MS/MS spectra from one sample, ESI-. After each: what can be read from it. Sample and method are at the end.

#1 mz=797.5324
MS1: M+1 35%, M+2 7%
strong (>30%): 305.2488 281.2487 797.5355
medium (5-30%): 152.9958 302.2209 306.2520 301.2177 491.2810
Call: Head-group and chain ions give phosphatidylglycerol (or its isomer BMP): PG 18:1_20:3, C44H79O10P, [M-H]-. tR 593 s. Energy setting: 30.
Peak assignments: 797.5355 = C44H78O10P- precursor | 305.2488 = C20H33O2- | 301.2177 = C20H29O2- | 281.2487 = C18H33O2- | 152.9958 = C3H6O5P-

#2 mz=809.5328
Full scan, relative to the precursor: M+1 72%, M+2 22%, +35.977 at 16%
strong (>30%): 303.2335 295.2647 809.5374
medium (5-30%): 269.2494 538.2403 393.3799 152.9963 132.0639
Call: Level 3: PG 19:1_20:4 | C45H79O10P | [M-H]-. tR 597 s. Energy setting: 30.
Peak assignments: 809.5374 = C45H78O10P- precursor | 303.2335 = C20H31O2- | 295.2647 = C19H35O2- | 269.2494 = C17H33O2- | 152.9963 = C3H6O5P-

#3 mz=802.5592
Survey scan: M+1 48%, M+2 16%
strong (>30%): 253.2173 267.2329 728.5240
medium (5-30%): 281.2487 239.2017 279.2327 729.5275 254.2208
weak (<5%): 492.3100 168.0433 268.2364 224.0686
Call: [M+CH3COO]- of PC 16:1_17:1, C41H78NO8P (rule-based lipid annotation). Double-bond positions are not determined. tR 607 s. Energy setting: 30.
Peak assignments: 728.5240 = C40H75NO8P- loss of C3H6O2 | 492.3100 = C24H47NO7P- | 281.2487 = C18H33O2- | 279.2327 = C18H31O2- | 267.2329 = C17H31O2- | 253.2173 = C16H29O2- | 239.2017 = C15H27O2-

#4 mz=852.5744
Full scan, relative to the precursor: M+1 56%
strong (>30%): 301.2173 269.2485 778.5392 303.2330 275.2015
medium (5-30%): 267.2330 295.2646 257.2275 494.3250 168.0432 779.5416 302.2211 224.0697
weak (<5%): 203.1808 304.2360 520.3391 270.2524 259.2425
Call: Level 3: PC 17:0_20:5 | C45H80NO8P | [M+CH3COO]-. tR 613 s. Energy setting: 30.
Peak assignments: 778.5392 = C44H77NO8P- loss of C3H6O2 | 494.3250 = C24H49NO7P- | 303.2330 = C20H31O2- | 301.2173 = C20H29O2- | 295.2646 = C19H35O2- | 275.2015 = C18H27O2- | 269.2485 = C17H33O2- | 267.2330 = C17H31O2- | 257.2275 = C19H29- | 224.0697 = C7H15NO5P- | 168.0432 = C4H11NO4P-

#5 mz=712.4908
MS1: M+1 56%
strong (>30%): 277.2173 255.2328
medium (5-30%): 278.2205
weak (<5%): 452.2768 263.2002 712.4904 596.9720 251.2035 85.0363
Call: Likely formula C39H72NO8P ([M-H]-, ion C39H71NO8P-). Confidence 0.99. tR 621 s. Energy setting: 30.
Peak assignments: 712.4904 = C39H71NO8P- precursor | 277.2173 = C18H29O2- | 255.2328 = C16H31O2-

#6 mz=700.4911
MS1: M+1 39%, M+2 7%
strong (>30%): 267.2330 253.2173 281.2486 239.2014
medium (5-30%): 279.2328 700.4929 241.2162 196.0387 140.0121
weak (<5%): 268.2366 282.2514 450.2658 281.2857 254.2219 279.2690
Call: [M-H]- of PE 33:2, C38H72NO8P (rule-based lipid annotation). tR 642 s. Energy setting: 30.
Peak assignments: 700.4929 = C38H71NO8P- precursor | 281.2486 = C18H33O2- | 279.2328 = C18H31O2- | 267.2330 = C17H31O2- | 253.2173 = C16H29O2- | 239.2014 = C15H27O2- | 196.0387 = C5H11NO5P- | 140.0121 = C2H7NO4P-

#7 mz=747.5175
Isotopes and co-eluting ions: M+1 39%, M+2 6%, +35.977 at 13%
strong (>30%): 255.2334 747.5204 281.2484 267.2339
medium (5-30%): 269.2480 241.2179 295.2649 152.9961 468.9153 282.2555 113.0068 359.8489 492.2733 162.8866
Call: phosphatidylglycerol (or its isomer BMP); PG 16:0_18:1; C40H77O10P; [M-H]-. tR 644 s. Energy setting: 30.
Peak assignments: 747.5204 = C40H76O10P- precursor | 295.2649 = C19H35O2- | 281.2484 = C18H33O2- | 269.2480 = C17H33O2- | 267.2339 = C17H31O2- | 255.2334 = C16H31O2- | 241.2179 = C15H29O2- | 152.9961 = C3H6O5P-

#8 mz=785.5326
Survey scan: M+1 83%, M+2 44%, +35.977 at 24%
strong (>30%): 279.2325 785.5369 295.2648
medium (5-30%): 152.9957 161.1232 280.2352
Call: Fragments are those of a phosphatidylglycerol (or its isomer BMP). Mass fits PG 18:2_19:1, C43H79O10P, as [M-H]-. tR 645 s. Energy setting: 30.
Peak assignments: 785.5369 = C43H78O10P- precursor | 295.2648 = C19H35O2- | 279.2325 = C18H31O2- | 152.9957 = C3H6O5P-

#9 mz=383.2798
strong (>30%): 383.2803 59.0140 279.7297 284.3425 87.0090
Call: The ion is C22H39O5-. Confidence 0.92. tR 654 s. Energy setting: 30.
Peak assignments: 383.2803 = C22H39O5- precursor | 87.0090 = C3H3O3- | 59.0140 = C2H3O2-

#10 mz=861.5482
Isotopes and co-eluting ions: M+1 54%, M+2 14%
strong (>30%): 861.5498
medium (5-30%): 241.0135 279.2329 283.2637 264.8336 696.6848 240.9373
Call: Likely formula C45H83O13P ([M-H]-, ion C45H82O13P-). Confidence 0.90. tR 658 s. Energy setting: 30.
Peak assignments: 861.5498 = C45H82O13P- precursor | 283.2637 = C18H35O2- | 279.2329 = C18H31O2-

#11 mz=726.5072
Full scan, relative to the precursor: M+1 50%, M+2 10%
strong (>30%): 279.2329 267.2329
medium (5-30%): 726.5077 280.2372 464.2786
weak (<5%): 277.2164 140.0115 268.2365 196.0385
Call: Level 3: PE 17:1_18:2 | C40H74NO8P | [M-H]-. Chain lengths come from the fragments; sn-positions and double-bond positions are open. tR 677 s. Energy setting: 30.
Peak assignments: 726.5077 = C40H73NO8P- precursor | 464.2786 = C22H43NO7P- | 279.2329 = C18H31O2- | 277.2164 = C18H29O2- | 267.2329 = C17H31O2- | 140.0115 = C2H7NO4P-

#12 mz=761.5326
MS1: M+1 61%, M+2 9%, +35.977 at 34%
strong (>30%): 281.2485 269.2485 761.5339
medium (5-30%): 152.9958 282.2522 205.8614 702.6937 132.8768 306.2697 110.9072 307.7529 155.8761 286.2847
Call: PG 17:0_18:1, C41H79O10P, [M-H]-; phosphatidylglycerol (or its isomer BMP) by its class-specific fragments. tR 693 s. Energy setting: 30.
Peak assignments: 761.5339 = C41H78O10P- precursor | 281.2485 = C18H33O2- | 269.2485 = C17H33O2- | 152.9958 = C3H6O5P-

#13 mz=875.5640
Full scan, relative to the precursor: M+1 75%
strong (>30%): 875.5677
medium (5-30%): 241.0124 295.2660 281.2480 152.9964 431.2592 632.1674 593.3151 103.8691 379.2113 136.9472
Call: [M-H]- of PI 37:2, C46H85O13P. Confidence 0.95. tR 708 s. Energy setting: 30.
Peak assignments: 875.5677 = C46H84O13P- precursor | 431.2592 = C29H35O3- | 281.2480 = C18H33O2- | 241.0124 = C6H10O8P- | 152.9964 = C3H6O5P-

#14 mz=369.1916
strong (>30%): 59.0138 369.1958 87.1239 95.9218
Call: The ion is C19H29O7-. This ion alone may not settle the call. Confidence 0.92. tR 711 s. Energy setting: 30.
Peak assignments: 369.1958 = C19H29O7- precursor | 59.0138 = C2H3O2-

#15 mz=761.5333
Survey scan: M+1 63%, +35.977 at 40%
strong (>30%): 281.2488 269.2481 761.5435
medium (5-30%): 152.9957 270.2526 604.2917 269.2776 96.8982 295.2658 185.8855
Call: [M-H]- of PG 17:0_18:1, C41H79O10P (rule-based lipid annotation). Double-bond positions are not determined. tR 719 s. Energy setting: 30.
Peak assignments: 281.2488 = C18H33O2- | 269.2481 = C17H33O2- | 152.9957 = C3H6O5P-

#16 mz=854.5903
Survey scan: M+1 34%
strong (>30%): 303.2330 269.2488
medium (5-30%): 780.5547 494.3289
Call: Likely formula C45H82NO8P ([M+CH3COO]-, ion C47H85NO10P-). Class: Glycerophospholipids. Confidence 0.95. tR 734 s. Energy setting: 30.
Peak assignments: 780.5547 = C44H79NO8P- loss of C3H6O2 | 303.2330 = C20H31O2- | 269.2488 = C17H33O2-

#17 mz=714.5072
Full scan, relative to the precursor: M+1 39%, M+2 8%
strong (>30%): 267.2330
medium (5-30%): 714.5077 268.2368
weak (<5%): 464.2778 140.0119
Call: Head-group and chain ions give phosphatidylethanolamine: PE 17:1_17:1, C39H74NO8P, [M-H]-. tR 738 s. Energy setting: 30.
Peak assignments: 714.5077 = C39H73NO8P- precursor | 267.2330 = C17H31O2-

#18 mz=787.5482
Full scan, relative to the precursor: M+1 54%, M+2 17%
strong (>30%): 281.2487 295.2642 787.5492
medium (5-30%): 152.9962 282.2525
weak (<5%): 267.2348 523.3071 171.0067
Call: Head-group and chain ions give phosphatidylglycerol (or its isomer BMP): PG 18:1_19:1, C43H81O10P, [M-H]-. tR 745 s. Energy setting: 30.
Peak assignments: 787.5492 = C43H80O10P- precursor | 295.2642 = C19H35O2- | 281.2487 = C18H33O2- | 152.9962 = C3H6O5P-

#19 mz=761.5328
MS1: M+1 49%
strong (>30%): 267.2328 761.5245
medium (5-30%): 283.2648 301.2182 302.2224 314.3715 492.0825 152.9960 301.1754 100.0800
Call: Head-group and chain ions give phosphatidylglycerol (or its isomer BMP): PG 17:1_18:0, C41H79O10P, [M-H]-. tR 748 s. Energy setting: 30.
Peak assignments: 301.2182 = C20H29O2- | 283.2648 = C18H35O2- | 267.2328 = C17H31O2- | 152.9960 = C3H6O5P-

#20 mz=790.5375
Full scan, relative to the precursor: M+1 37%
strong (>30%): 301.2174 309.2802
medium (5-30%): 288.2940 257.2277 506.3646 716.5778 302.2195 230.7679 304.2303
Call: Likely formula C45H78NO8P ([M-H]-, ion C45H77NO8P-). Confidence 0.96. tR 757 s. Energy setting: 30.
Peak assignments: 506.3646 = C33H48NO3- | 309.2802 = C20H37O2- | 301.2174 = C20H29O2- | 257.2277 = C19H29-

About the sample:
Organism: Caenorhabditis elegans
MS platform: Thermo Orbitrap ID-X Tribrid
Study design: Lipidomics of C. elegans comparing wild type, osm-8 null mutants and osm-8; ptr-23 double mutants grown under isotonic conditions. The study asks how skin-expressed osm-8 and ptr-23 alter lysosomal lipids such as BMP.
Sample: genotype: osm-8(dr170) mutant; method: negative mode lipidomics, C18; medium: NGM plates with OP50, 51 mM NaCl; material: whole worms (day 1 adults); time: day 1 adult
Study: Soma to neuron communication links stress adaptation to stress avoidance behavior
